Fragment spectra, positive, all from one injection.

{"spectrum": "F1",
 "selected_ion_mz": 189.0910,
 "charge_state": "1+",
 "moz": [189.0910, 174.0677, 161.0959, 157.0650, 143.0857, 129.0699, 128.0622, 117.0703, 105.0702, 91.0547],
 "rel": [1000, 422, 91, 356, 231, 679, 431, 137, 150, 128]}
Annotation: The ion is C12H13O2+. (p = 1.00). Collision energy 27.5.
Fragment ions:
  189.0910: precursor
  174.0677: C11H10O2+•
  161.0959: C11H13O+ (CO lost)
  157.0650: C11H9O+ (CH4O lost)
  143.0857: C11H11+ (CH2O2 lost)
  129.0699: C10H9+ (C2H4O2 lost)
  128.0622: C10H8+•
  117.0703: C9H9+ (C3H4O2 lost)
  105.0702: C8H9+ (C4H4O2 lost)
  91.0547: C7H7+ (C5H6O2 lost)

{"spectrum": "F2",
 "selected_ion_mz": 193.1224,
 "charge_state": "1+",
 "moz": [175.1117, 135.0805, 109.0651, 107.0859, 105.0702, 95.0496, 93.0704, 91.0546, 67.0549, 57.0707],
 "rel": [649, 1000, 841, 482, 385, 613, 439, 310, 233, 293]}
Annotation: The ion is C12H17O2+. (p = 1.00). Collision energy 27.5.
Fragment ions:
  175.1117: C12H15O+ (H2O lost)
  135.0805: C9H11O+ (C3H6O lost)
  109.0651: C7H9O+ (C5H8O lost)
  107.0859: C8H11+ (C4H6O2 lost)
  105.0702: C8H9+ (C4H8O2 lost)
  95.0496: C6H7O+ (C6H10O lost)
  93.0704: C7H9+
  91.0546: C7H7+
  67.0549: C5H7+
  57.0707: C4H9+

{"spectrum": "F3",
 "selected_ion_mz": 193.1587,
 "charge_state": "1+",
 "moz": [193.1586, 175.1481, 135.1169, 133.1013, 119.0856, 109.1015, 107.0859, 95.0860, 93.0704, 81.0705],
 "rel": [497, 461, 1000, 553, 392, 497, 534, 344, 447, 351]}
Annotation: The ion is C13H21O+. (p = 1.00). Collision energy 27.5.
Possible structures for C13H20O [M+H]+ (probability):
  Ionone, CC(=O)C=CC1C(C)=CCCC1(C)C: 12%
  other: 88%
Fragment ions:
  193.1586: precursor
  175.1481: C13H19+ (H2O lost)
  135.1169: C10H15+ (C3H6O lost)
  133.1013: C10H13+ (C3H8O lost)
  119.0856: C9H11+ (C4H10O lost)
  109.1015: C8H13+ (C5H8O lost)
  107.0859: C8H11+ (C5H10O lost)
  95.0860: C7H11+ (C6H10O lost)
  93.0704: C7H9+
  81.0705: C6H9+

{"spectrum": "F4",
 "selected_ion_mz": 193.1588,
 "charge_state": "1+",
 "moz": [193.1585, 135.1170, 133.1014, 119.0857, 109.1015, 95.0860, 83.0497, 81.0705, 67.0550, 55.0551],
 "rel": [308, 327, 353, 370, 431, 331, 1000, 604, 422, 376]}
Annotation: The ion is C13H21O+. (p = 1.00). Collision energy 27.5.
Possible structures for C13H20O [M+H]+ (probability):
  pseudoionone, CC(=O)C=CC=C(C)CCC=C(C)C: 17%
  Ionone, CC(=O)C=CC1C(C)=CCCC1(C)C: 9%
  8-methyl-5-propan-2-ylnona-3,6,8-trien-2-one, C=C(C)C=CC(C=CC(C)=O)C(C)C: 3%
  other: 71%
Fragment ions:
  193.1585: precursor
  135.1170: C10H15+ (C3H6O lost)
  133.1014: C10H13+ (C3H8O lost)
  119.0857: C9H11+ (C4H10O lost)
  109.1015: C8H13+ (C5H8O lost)
  95.0860: C7H11+ (C6H10O lost)
  83.0497: C5H7O+
  81.0705: C6H9+
  67.0550: C5H7+
  55.0551: C4H7+

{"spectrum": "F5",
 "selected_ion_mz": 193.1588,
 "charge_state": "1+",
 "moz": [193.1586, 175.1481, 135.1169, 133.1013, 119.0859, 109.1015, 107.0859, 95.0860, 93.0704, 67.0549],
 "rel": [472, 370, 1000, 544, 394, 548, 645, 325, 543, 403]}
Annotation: The ion is C13H21O+. (p = 1.00). Collision energy 27.5.
Possible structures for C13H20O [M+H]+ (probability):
  Ionone, CC(=O)C=CC1C(C)=CCCC1(C)C: 12%
  other: 88%
Fragment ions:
  193.1586: precursor
  175.1481: C13H19+ (H2O lost)
  135.1169: C10H15+ (C3H6O lost)
  133.1013: C10H13+ (C3H8O lost)
  119.0859: C9H11+ (C4H10O lost)
  109.1015: C8H13+ (C5H8O lost)
  107.0859: C8H11+ (C5H10O lost)
  95.0860: C7H11+ (C6H10O lost)
  93.0704: C7H9+
  67.0549: C5H7+

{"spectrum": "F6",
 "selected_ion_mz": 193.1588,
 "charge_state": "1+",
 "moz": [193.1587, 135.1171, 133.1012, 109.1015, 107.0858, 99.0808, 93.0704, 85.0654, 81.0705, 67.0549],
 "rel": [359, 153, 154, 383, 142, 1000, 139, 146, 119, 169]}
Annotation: Likely formula C13H20O ([M+H]+, ion C13H21O+). (p = 0.75). Collision energy 27.5.
Possible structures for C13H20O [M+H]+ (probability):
  Ionone, CC(=O)C=CC1C(C)=CCCC1(C)C: 13%
  pseudoionone, CC(=O)C=CC=C(C)CCC=C(C)C: 13%
  Edulan II, CC1CC=C2C(C)(C)CC=CC2(C)O1: 3%
  other: 71%
Fragment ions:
  193.1587: precursor
  135.1171: C10H15+ (C3H6O lost)
  133.1012: C10H13+ (C3H8O lost)
  109.1015: C8H13+ (C5H8O lost)
  107.0858: C8H11+ (C5H10O lost)
  99.0808: C6H11O+ (C7H10 lost)
  93.0704: C7H9+
  85.0654: C5H9O+
  81.0705: C6H9+
  67.0549: C5H7+

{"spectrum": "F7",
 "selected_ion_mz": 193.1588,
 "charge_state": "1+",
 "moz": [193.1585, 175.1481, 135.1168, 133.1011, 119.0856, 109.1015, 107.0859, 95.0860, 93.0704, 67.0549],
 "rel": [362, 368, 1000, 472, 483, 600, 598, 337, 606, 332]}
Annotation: Likely formula C13H20O ([M+H]+, ion C13H21O+). (p = 0.74). Collision energy 27.5.
Possible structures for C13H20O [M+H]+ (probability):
  Ionone, CC(=O)C=CC1C(C)=CCCC1(C)C: 13%
  pseudoionone, CC(=O)C=CC=C(C)CCC=C(C)C: 13%
  Edulan II, CC1CC=C2C(C)(C)CC=CC2(C)O1: 3%
  other: 71%
Fragment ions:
  193.1585: precursor
  175.1481: C13H19+ (H2O lost)
  135.1168: C10H15+ (C3H6O lost)
  133.1011: C10H13+ (C3H8O lost)
  119.0856: C9H11+ (C4H10O lost)
  109.1015: C8H13+ (C5H8O lost)
  107.0859: C8H11+ (C5H10O lost)
  95.0860: C7H11+ (C6H10O lost)
  93.0704: C7H9+
  67.0549: C5H7+

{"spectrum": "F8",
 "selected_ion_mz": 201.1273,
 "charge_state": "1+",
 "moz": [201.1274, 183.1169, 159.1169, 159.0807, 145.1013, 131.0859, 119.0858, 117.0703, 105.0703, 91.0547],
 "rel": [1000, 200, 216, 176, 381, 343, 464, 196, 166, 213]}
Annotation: The ion is C14H17O+. (p = 1.00). Collision energy 27.5.
Fragment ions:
  201.1274: precursor
  183.1169: C14H15+ (H2O lost)
  159.1169: C12H15+ (C2H2O lost)
  159.0807: C11H11O+ (C3H6 lost)
  145.1013: C11H13+ (C3H4O lost)
  131.0859: C10H11+ (C4H6O lost)
  119.0858: C9H11+ (C5H6O lost)
  117.0703: C9H9+ (C5H8O lost)
  105.0703: C8H9+ (C6H8O lost)
  91.0547: C7H7+

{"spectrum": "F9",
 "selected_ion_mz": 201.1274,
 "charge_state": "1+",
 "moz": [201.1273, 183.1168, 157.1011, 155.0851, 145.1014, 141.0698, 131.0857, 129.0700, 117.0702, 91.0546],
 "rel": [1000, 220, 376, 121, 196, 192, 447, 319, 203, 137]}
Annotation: The ion is C14H17O+. (p = 1.00). Collision energy 27.5.
Possible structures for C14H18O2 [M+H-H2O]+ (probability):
  5-(2,3-dihydro-1H-inden-5-yl)pentanoic acid, O=C(O)CCCCc1ccc2c(c1)CCC2: 23%
  4-(5,6,7,8-tetrahydronaphthalen-2-yl)butanoic acid, O=C(O)CCCc1ccc2c(c1)CCCC2: 7%
  4-(1,2,3,4-tetrahydronaphthalen-1-yl)butanoic acid, O=C(O)CCCC1CCCc2ccccc21: 3%
  other: 67%
Fragment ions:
  201.1273: precursor
  183.1168: C14H15+ (H2O lost)
  157.1011: C12H13+ (C2H4O lost)
  155.0851: C12H11+ (C2H6O lost)
  145.1014: C11H13+ (C3H4O lost)
  141.0698: C11H9+ (C3H8O lost)
  131.0857: C10H11+ (C4H6O lost)
  129.0700: C10H9+ (C4H8O lost)
  117.0702: C9H9+ (C5H8O lost)
  91.0546: C7H7+

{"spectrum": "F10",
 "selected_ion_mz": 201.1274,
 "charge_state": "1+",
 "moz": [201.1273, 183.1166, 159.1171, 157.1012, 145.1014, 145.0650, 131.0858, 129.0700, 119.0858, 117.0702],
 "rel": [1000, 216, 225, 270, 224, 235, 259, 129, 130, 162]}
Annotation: The ion is C14H17O+. (p = 1.00). Collision energy 27.5.
Fragment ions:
  201.1273: precursor
  183.1166: C14H15+ (H2O lost)
  159.1171: C12H15+ (C2H2O lost)
  157.1012: C12H13+ (C2H4O lost)
  145.1014: C11H13+ (C3H4O lost)
  145.0650: C10H9O+ (C4H8 lost)
  131.0858: C10H11+ (C4H6O lost)
  129.0700: C10H9+ (C4H8O lost)
  119.0858: C9H11+ (C5H6O lost)
  117.0702: C9H9+ (C5H8O lost)

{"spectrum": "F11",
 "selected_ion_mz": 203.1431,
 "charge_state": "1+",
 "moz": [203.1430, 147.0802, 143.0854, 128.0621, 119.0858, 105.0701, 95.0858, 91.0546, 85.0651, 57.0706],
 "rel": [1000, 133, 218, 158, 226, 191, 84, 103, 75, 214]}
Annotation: The ion is C14H19O+. (p = 0.99). Collision energy 27.5.
Possible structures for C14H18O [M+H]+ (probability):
  CC=CC#CC#CCCC(=O)CCCC (in silico): 5%
  5-methyl-1-(4-methylphenyl)hex-1-en-3-one, Cc1ccc(C=CC(=O)CC(C)C)cc1: 5%
  other: 90%
Fragment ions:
  203.1430: precursor
  147.0802: C10H11O+ (C4H8 lost)
  143.0854: C11H11+ (C3H8O lost)
  128.0621: C10H8+•
  119.0858: C9H11+ (C5H8O lost)
  105.0701: C8H9+ (C6H10O lost)
  95.0858: C7H11+
  91.0546: C7H7+
  85.0651: C5H9O+
  57.0706: C4H9+

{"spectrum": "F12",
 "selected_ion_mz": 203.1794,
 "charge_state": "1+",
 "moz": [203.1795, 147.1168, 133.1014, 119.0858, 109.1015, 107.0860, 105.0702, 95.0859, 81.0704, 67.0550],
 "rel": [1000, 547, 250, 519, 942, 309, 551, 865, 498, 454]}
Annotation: The ion is C15H23+. (p = 1.00). Collision energy 27.5.
Fragment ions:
  203.1795: precursor
  147.1168: C11H15+ (C4H8 lost)
  133.1014: C10H13+ (C5H10 lost)
  119.0858: C9H11+ (C6H12 lost)
  109.1015: C8H13+ (C7H10 lost)
  107.0860: C8H11+ (C7H12 lost)
  105.0702: C8H9+ (C7H14 lost)
  95.0859: C7H11+
  81.0704: C6H9+
  67.0550: C5H7+

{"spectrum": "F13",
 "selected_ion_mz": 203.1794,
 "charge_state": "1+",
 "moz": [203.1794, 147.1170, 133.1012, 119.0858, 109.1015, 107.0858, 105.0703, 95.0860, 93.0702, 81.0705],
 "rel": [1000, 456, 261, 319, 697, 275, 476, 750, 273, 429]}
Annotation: The ion is C15H23+. (p = 1.00). Collision energy 27.5.
Fragment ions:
  203.1794: precursor
  147.1170: C11H15+ (C4H8 lost)
  133.1012: C10H13+ (C5H10 lost)
  119.0858: C9H11+ (C6H12 lost)
  109.1015: C8H13+ (C7H10 lost)
  107.0858: C8H11+ (C7H12 lost)
  105.0703: C8H9+ (C7H14 lost)
  95.0860: C7H11+
  93.0702: C7H9+
  81.0705: C6H9+

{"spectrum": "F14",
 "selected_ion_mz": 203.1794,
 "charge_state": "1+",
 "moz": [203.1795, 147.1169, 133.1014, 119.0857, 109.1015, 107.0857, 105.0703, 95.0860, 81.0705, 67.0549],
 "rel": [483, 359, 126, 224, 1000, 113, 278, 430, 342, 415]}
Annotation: The ion is C15H23+. (p = 1.00). Collision energy 27.5.
Fragment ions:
  203.1795: precursor
  147.1169: C11H15+ (C4H8 lost)
  133.1014: C10H13+ (C5H10 lost)
  119.0857: C9H11+ (C6H12 lost)
  109.1015: C8H13+ (C7H10 lost)
  107.0857: C8H11+ (C7H12 lost)
  105.0703: C8H9+ (C7H14 lost)
  95.0860: C7H11+
  81.0705: C6H9+
  67.0549: C5H7+

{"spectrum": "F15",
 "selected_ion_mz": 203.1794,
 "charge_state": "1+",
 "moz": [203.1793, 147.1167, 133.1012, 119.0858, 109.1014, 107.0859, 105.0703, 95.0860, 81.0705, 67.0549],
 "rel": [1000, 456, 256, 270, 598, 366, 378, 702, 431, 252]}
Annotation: The ion is C15H23+. (p = 1.00). Collision energy 27.5.
Fragment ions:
  203.1793: precursor
  147.1167: C11H15+ (C4H8 lost)
  133.1012: C10H13+ (C5H10 lost)
  119.0858: C9H11+ (C6H12 lost)
  109.1014: C8H13+ (C7H10 lost)
  107.0859: C8H11+ (C7H12 lost)
  105.0703: C8H9+ (C7H14 lost)
  95.0860: C7H11+
  81.0705: C6H9+
  67.0549: C5H7+

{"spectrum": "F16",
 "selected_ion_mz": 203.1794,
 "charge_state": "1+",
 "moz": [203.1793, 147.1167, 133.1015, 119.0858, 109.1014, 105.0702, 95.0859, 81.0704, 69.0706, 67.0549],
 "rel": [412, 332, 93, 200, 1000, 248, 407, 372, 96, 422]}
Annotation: The ion is C15H23+. (p = 1.00). Collision energy 27.5.
Fragment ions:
  203.1793: precursor
  147.1167: C11H15+ (C4H8 lost)
  133.1015: C10H13+ (C5H10 lost)
  119.0858: C9H11+ (C6H12 lost)
  109.1014: C8H13+ (C7H10 lost)
  105.0702: C8H9+ (C7H14 lost)
  95.0859: C7H11+
  81.0704: C6H9+
  69.0706: C5H9+
  67.0549: C5H7+

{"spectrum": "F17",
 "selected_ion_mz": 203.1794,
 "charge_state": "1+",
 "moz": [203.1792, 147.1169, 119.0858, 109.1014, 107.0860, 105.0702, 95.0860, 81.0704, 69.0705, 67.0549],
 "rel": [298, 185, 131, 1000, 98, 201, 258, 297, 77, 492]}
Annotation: The ion is C15H23+. (p = 1.00). Collision energy 27.5.
Fragment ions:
  203.1792: precursor
  147.1169: C11H15+ (C4H8 lost)
  119.0858: C9H11+ (C6H12 lost)
  109.1014: C8H13+ (C7H10 lost)
  107.0860: C8H11+ (C7H12 lost)
  105.0702: C8H9+ (C7H14 lost)
  95.0860: C7H11+
  81.0704: C6H9+
  69.0705: C5H9+
  67.0549: C5H7+

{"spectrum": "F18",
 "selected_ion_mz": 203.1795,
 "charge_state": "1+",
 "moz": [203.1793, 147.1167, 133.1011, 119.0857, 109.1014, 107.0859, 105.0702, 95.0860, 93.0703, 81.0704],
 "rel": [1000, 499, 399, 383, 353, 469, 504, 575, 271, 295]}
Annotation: The ion is C15H23+. (p = 1.00). Collision energy 27.5.
Fragment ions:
  203.1793: precursor
  147.1167: C11H15+ (C4H8 lost)
  133.1011: C10H13+ (C5H10 lost)
  119.0857: C9H11+ (C6H12 lost)
  109.1014: C8H13+ (C7H10 lost)
  107.0859: C8H11+ (C7H12 lost)
  105.0702: C8H9+ (C7H14 lost)
  95.0860: C7H11+
  93.0703: C7H9+
  81.0704: C6H9+

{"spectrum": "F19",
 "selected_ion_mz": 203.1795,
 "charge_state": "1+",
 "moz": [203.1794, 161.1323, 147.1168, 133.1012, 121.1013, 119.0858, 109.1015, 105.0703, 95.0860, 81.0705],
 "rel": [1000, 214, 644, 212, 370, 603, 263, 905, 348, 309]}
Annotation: The ion is C15H23+. (p = 1.00). Collision energy 27.5.
Fragment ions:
  203.1794: precursor
  161.1323: C12H17+ (C3H6 lost)
  147.1168: C11H15+ (C4H8 lost)
  133.1012: C10H13+ (C5H10 lost)
  121.1013: C9H13+ (C6H10 lost)
  119.0858: C9H11+ (C6H12 lost)
  109.1015: C8H13+ (C7H10 lost)
  105.0703: C8H9+ (C7H14 lost)
  95.0860: C7H11+
  81.0705: C6H9+

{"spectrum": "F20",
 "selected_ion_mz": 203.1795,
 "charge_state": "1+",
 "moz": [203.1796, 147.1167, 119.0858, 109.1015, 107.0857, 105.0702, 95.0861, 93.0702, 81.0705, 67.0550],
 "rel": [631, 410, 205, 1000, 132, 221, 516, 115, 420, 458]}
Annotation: The ion is C15H23+. (p = 1.00). Collision energy 27.5.
Fragment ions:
  203.1796: precursor
  147.1167: C11H15+ (C4H8 lost)
  119.0858: C9H11+ (C6H12 lost)
  109.1015: C8H13+ (C7H10 lost)
  107.0857: C8H11+ (C7H12 lost)
  105.0702: C8H9+ (C7H14 lost)
  95.0861: C7H11+
  93.0702: C7H9+
  81.0705: C6H9+
  67.0550: C5H7+

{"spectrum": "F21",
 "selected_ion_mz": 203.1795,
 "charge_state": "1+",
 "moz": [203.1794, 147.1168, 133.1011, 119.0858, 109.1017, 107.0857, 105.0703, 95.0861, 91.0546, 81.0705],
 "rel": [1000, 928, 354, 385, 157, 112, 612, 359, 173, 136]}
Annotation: The ion is C15H23+. (p = 1.00). Collision energy 27.5.
Fragment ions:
  203.1794: precursor
  147.1168: C11H15+ (C4H8 lost)
  133.1011: C10H13+ (C5H10 lost)
  119.0858: C9H11+ (C6H12 lost)
  109.1017: C8H13+ (C7H10 lost)
  107.0857: C8H11+ (C7H12 lost)
  105.0703: C8H9+ (C7H14 lost)
  95.0861: C7H11+
  91.0546: C7H7+
  81.0705: C6H9+

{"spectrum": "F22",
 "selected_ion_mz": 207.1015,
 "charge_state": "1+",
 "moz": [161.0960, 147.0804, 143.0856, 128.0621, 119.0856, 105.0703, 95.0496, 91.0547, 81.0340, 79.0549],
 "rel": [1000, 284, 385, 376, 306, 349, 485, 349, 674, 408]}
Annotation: The ion is C12H15O3+. (p = 1.00). Collision energy 27.5.
Fragment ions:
  161.0960: C11H13O+ (CH2O2 lost)
  147.0804: C10H11O+ (C2H4O2 lost)
  143.0856: C11H11+ (CH2O2 + H2O lost)
  128.0621: C10H8+•
  119.0856: C9H11+ (C3H4O3 lost)
  105.0703: C8H9+
  95.0496: C6H7O+
  91.0547: C7H7+
  81.0340: C5H5O+
  79.0549: C6H7+

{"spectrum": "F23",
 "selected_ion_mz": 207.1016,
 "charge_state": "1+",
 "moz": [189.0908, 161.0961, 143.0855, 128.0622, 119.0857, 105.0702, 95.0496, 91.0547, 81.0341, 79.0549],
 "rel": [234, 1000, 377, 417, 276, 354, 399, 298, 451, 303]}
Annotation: Likely formula C12H14O3 ([M+H]+, ion C12H15O3+). (p = 0.87). Collision energy 27.5.
Fragment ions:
  189.0908: C12H13O2+ (H2O lost)
  161.0961: C11H13O+ (CH2O2 lost)
  143.0855: C11H11+ (CH2O2 + H2O lost)
  128.0622: C10H8+•
  119.0857: C9H11+ (C3H4O3 lost)
  105.0702: C8H9+
  95.0496: C6H7O+
  91.0547: C7H7+
  81.0341: C5H5O+
  79.0549: C6H7+

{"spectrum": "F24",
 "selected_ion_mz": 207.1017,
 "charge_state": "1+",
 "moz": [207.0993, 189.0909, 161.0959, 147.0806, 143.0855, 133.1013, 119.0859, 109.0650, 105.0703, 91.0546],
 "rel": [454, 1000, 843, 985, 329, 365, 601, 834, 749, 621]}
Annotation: Formula only (level 4): ion C12H15O3+; adduct uncertain. Collision energy 27.5.
Fragment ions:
  189.0909: C12H13O2+ (H2O lost)
  161.0959: C11H13O+ (CH2O2 lost)
  147.0806: C10H11O+ (C2H4O2 lost)
  143.0855: C11H11+ (CH2O2 + H2O lost)
  133.1013: C10H13+ (C2H2O3 lost)
  119.0859: C9H11+ (C3H4O3 lost)
  109.0650: C7H9O+ (C5H6O2 lost)
  105.0703: C8H9+
  91.0546: C7H7+

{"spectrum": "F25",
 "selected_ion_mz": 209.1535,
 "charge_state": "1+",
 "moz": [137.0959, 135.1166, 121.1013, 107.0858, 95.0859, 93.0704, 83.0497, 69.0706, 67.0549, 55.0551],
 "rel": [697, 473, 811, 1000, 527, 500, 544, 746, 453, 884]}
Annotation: The ion is C13H21O2+. (p = 1.00). Collision energy 27.5.
Fragment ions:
  137.0959: C9H13O+ (C4H8O lost)
  135.1166: C10H15+ (C3H6O2 lost)
  121.1013: C9H13+ (C4H8O2 lost)
  107.0858: C8H11+
  95.0859: C7H11+
  93.0704: C7H9+
  83.0497: C5H7O+
  69.0706: C5H9+
  67.0549: C5H7+
  55.0551: C4H7+

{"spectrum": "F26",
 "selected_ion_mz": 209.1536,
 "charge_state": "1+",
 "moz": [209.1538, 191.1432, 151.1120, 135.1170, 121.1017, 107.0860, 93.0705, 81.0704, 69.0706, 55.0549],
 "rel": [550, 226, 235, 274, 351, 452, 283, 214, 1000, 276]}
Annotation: The ion is C13H21O2+. (p = 1.00). Collision energy 27.5.
Fragment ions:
  209.1538: precursor
  191.1432: C13H19O+ (H2O lost)
  151.1120: C10H15O+ (C3H6O lost)
  135.1170: C10H15+ (C3H6O2 lost)
  121.1017: C9H13+ (C4H8O2 lost)
  107.0860: C8H11+
  93.0705: C7H9+
  81.0704: C6H9+
  69.0706: C5H9+
  55.0549: C4H7+

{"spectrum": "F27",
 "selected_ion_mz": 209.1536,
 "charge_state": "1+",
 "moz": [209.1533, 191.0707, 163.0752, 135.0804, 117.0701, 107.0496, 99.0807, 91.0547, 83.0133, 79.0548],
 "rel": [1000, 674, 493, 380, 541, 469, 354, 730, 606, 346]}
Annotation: The ion is C13H21O2+. (p = 0.99). Collision energy 27.5.
Fragment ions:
  209.1533: precursor
  135.0804: C9H11O+ (C4H10O lost)
  107.0496: C7H7O+
  99.0807: C6H11O+
  91.0547: C7H7+
  83.0133: C4H3O2+
  79.0548: C6H7+

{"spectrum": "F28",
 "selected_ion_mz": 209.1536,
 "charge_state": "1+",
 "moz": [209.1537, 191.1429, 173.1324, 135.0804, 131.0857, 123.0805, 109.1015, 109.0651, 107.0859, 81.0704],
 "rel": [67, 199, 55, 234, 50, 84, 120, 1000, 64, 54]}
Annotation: The ion is C13H21O2+. (p = 1.00). Collision energy 27.5.
Fragment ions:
  209.1537: precursor
  191.1429: C13H19O+ (H2O lost)
  173.1324: C13H17+ (2 H2O lost)
  135.0804: C9H11O+ (C4H10O lost)
  131.0857: C10H11+ (C3H10O2 lost)
  123.0805: C8H11O+ (C5H10O lost)
  109.1015: C8H13+
  109.0651: C7H9O+
  107.0859: C8H11+
  81.0704: C6H9+

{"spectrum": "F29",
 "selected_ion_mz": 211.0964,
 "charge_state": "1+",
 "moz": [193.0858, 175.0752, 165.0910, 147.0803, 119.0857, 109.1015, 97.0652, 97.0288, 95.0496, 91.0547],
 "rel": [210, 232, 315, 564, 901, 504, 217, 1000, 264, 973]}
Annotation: Likely formula C11H14O4 ([M+H]+, ion C11H15O4+). (p = 0.96). Collision energy 27.5.
Fragment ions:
  193.0858: C11H13O3+ (H2O lost)
  175.0752: C11H11O2+ (2 H2O lost)
  165.0910: C10H13O2+ (CH2O2 lost)
  147.0803: C10H11O+ (CH2O2 + H2O lost)
  119.0857: C9H11+ (C2H4O4 lost)
  109.1015: C8H13+
  97.0652: C6H9O+
  97.0288: C5H5O2+
  95.0496: C6H7O+
  91.0547: C7H7+

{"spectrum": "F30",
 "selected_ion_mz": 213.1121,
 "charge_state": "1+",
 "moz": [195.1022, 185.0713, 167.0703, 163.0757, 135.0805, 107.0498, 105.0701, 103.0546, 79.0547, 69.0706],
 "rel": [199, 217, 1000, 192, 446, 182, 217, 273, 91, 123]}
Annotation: Likely formula C11H16O4 ([M+H]+, ion C11H17O4+). (p = 1.00). Collision energy 27.5.
Possible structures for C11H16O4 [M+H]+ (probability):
  4-(3-hydroxypropyl)-2,6-dimethoxyphenol, COc1cc(CCCO)cc(OC)c1O: 44%
  4-[(2S)-2-hydroxypropyl]-2,6-dimethoxyphenol, COc1cc(CC(C)O)cc(OC)c1O: 5%
  other: 51%
Fragment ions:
  195.1022: C11H15O3+ (H2O lost)
  167.0703: C9H11O3+ (C2H6O lost)
  163.0757: C10H11O2+ (CH6O2 lost)
  135.0805: C9H11O+ (C2H6O3 lost)
  107.0498: C7H7O+
  105.0701: C8H9+
  103.0546: C8H7+
  79.0547: C6H7+
  69.0706: C5H9+

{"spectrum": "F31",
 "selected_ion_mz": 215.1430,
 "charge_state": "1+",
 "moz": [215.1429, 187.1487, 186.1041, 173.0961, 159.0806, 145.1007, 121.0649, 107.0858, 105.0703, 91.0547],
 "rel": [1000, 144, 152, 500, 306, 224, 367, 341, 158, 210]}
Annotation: The ion is C15H19O+. (p = 1.00). Collision energy 27.5.
Fragment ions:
  215.1429: precursor
  187.1487: C14H19+ (CO lost)
  186.1041: C13H14O+•
  173.0961: C12H13O+ (C3H6 lost)
  159.0806: C11H11O+ (C4H8 lost)
  145.1007: C11H13+ (C4H6O lost)
  121.0649: C8H9O+ (C7H10 lost)
  107.0858: C8H11+
  105.0703: C8H9+
  91.0547: C7H7+

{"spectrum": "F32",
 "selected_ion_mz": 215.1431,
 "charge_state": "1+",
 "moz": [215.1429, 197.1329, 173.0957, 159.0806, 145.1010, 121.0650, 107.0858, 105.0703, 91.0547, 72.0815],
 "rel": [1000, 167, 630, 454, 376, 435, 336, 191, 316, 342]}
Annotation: The ion is C15H19O+. (p = 1.00). Collision energy 27.5.
Fragment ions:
  215.1429: precursor
  197.1329: C15H17+ (H2O lost)
  173.0957: C12H13O+ (C3H6 lost)
  159.0806: C11H11O+ (C4H8 lost)
  145.1010: C11H13+ (C4H6O lost)
  121.0650: C8H9O+ (C7H10 lost)
  107.0858: C8H11+
  105.0703: C8H9+
  91.0547: C7H7+

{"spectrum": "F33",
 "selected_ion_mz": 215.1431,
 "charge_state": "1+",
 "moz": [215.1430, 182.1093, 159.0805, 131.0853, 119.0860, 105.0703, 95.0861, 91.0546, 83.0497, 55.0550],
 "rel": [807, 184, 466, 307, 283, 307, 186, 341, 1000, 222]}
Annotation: The ion is C15H19O+. (p = 1.00). Collision energy 27.5.
Fragment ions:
  215.1430: precursor
  182.1093: C14H14+•
  159.0805: C11H11O+ (C4H8 lost)
  131.0853: C10H11+ (C5H8O lost)
  119.0860: C9H11+ (C6H8O lost)
  105.0703: C8H9+
  95.0861: C7H11+
  91.0546: C7H7+
  83.0497: C5H7O+
  55.0550: C4H7+

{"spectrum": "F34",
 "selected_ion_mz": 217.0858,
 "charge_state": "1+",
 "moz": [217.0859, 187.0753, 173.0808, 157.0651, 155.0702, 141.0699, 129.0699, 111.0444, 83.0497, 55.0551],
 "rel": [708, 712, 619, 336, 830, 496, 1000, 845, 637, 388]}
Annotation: The ion is C13H13O3+. (p = 0.99). Collision energy 27.5.
Fragment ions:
  217.0859: precursor
  187.0753: C12H11O2+ (CH2O lost)
  157.0651: C11H9O+ (C2H4O2 lost)
  141.0699: C11H9+ (C2H4O3 lost)
  129.0699: C10H9+ (C3H4O3 lost)
  111.0444: C6H7O2+
  83.0497: C5H7O+
  55.0551: C4H7+

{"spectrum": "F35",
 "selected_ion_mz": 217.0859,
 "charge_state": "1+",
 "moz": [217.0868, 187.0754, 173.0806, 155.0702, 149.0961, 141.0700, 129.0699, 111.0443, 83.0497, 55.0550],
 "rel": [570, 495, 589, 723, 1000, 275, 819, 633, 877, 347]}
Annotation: The ion is C13H13O3+. (p = 0.99). Collision energy 27.5.
Fragment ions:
  217.0868: precursor
  187.0754: C12H11O2+ (CH2O lost)
  141.0700: C11H9+ (C2H4O3 lost)
  129.0699: C10H9+ (C3H4O3 lost)
  111.0443: C6H7O2+
  83.0497: C5H7O+
  55.0550: C4H7+

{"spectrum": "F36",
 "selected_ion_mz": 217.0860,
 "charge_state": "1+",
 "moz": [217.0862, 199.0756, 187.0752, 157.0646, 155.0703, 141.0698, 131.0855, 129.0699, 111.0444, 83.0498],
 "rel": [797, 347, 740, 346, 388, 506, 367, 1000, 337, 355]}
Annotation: The ion is C13H13O3+. (p = 1.00). Collision energy 27.5.
Fragment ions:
  217.0862: precursor
  199.0756: C13H11O2+ (H2O lost)
  187.0752: C12H11O2+ (CH2O lost)
  157.0646: C11H9O+ (C2H4O2 lost)
  141.0698: C11H9+ (C2H4O3 lost)
  131.0855: C10H11+ (C3H2O3 lost)
  129.0699: C10H9+ (C3H4O3 lost)
  111.0444: C6H7O2+
  83.0498: C5H7O+

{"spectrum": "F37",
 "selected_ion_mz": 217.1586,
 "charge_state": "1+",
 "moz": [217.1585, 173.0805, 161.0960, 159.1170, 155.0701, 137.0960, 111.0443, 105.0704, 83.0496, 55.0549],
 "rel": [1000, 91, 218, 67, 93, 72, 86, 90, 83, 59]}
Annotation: The ion is C15H21O+. (p = 1.00). Collision energy 27.5.
Fragment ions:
  217.1585: precursor
  161.0960: C11H13O+ (C4H8 lost)
  159.1170: C12H15+ (C3H6O lost)
  137.0960: C9H13O+ (C6H8 lost)
  105.0704: C8H9+
  83.0496: C5H7O+
  55.0549: C4H7+

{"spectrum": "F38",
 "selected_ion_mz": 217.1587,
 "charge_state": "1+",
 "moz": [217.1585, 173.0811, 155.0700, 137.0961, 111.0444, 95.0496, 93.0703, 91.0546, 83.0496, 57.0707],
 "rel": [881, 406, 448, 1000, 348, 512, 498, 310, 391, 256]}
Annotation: The ion is C15H21O+. (p = 1.00). Collision energy 27.5.
Fragment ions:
  217.1585: precursor
  137.0961: C9H13O+ (C6H8 lost)
  95.0496: C6H7O+
  93.0703: C7H9+
  91.0546: C7H7+
  83.0496: C5H7O+
  57.0707: C4H9+

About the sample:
Study organism: Ginkgo biloba
Mass spectrometer: Q Exactive
Dataset: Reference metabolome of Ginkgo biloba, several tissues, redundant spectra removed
